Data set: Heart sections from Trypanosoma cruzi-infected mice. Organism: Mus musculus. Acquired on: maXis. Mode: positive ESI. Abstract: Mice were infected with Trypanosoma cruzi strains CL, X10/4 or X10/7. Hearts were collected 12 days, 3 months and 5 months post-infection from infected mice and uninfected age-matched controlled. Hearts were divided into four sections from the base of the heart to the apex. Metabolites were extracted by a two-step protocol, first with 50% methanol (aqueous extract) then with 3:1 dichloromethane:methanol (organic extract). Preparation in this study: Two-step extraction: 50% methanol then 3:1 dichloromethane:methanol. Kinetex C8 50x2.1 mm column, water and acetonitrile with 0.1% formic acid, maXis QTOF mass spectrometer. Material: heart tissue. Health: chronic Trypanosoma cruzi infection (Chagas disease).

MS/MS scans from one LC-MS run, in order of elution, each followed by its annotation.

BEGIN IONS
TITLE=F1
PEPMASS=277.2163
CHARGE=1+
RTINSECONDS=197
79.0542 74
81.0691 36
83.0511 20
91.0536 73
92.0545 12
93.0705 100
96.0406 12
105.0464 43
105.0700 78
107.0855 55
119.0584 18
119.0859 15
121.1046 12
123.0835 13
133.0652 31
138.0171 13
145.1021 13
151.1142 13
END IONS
Composition C18H29O2+; not identified further. Confidence 1.00.
Ranked candidates for C18H28O2 [M+H]+: Bolandiol, CC12CCC3C4CCC(O)C=C4CCC3C1CCC2O: 0.20; 19-Nor-5-androstenediol, CC12CCC3C4CCC(O)CC4=CCC3C1CCC2O: 0.07; other: 0.73

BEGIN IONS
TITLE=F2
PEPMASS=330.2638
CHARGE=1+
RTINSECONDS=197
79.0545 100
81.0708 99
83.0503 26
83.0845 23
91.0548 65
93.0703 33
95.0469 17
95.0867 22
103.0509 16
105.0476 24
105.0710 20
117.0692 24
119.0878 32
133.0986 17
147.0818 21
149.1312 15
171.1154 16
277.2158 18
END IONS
Ion C18H36NO4+, likely [M+NH4]+ of C18H32O4; structure open. Confidence 0.94.

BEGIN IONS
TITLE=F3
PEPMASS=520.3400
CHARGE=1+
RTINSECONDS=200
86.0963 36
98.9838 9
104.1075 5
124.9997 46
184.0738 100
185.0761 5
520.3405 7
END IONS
[M+H]+ of LPC 18:2, C26H50NO7P (rule-based lipid annotation).

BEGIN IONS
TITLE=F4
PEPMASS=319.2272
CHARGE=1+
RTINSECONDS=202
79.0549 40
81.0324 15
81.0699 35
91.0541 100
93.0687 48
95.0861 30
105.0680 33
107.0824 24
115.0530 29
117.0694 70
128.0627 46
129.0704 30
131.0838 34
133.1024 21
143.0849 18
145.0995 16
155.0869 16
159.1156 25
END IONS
Composition C20H31O3+; not identified further. Confidence 1.00.

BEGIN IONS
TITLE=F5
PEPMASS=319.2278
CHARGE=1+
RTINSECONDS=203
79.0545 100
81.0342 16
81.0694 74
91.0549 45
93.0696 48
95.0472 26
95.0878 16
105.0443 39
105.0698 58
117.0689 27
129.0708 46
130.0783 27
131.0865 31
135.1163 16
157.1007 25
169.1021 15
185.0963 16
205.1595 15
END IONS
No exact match. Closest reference: FA 20:4;O ([M+H-H2O]+ 303.2319), shifted by +15.9949 (+O). (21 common, 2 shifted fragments) That gives C20H31O3+. Treat the relationship as a lead only.

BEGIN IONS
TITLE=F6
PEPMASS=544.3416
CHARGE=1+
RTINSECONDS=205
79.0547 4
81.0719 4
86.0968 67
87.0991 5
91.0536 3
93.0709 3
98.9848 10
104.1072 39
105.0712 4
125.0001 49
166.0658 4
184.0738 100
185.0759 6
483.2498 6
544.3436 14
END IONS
[M+H]+ of LPC 20:4, C28H50NO7P (rule-based lipid annotation).

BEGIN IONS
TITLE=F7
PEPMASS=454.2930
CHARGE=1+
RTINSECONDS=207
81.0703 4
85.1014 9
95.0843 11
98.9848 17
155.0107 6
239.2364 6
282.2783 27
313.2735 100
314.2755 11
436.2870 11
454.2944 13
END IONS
Lipid: LPE 16:0 (C21H44NO7P, [M+H]+).

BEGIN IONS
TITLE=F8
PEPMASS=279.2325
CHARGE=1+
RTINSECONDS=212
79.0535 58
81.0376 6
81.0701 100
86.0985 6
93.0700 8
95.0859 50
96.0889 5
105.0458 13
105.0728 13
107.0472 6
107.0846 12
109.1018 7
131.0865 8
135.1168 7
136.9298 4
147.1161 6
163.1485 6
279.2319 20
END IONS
Composition C18H31O2+; not identified further. Confidence 1.00.
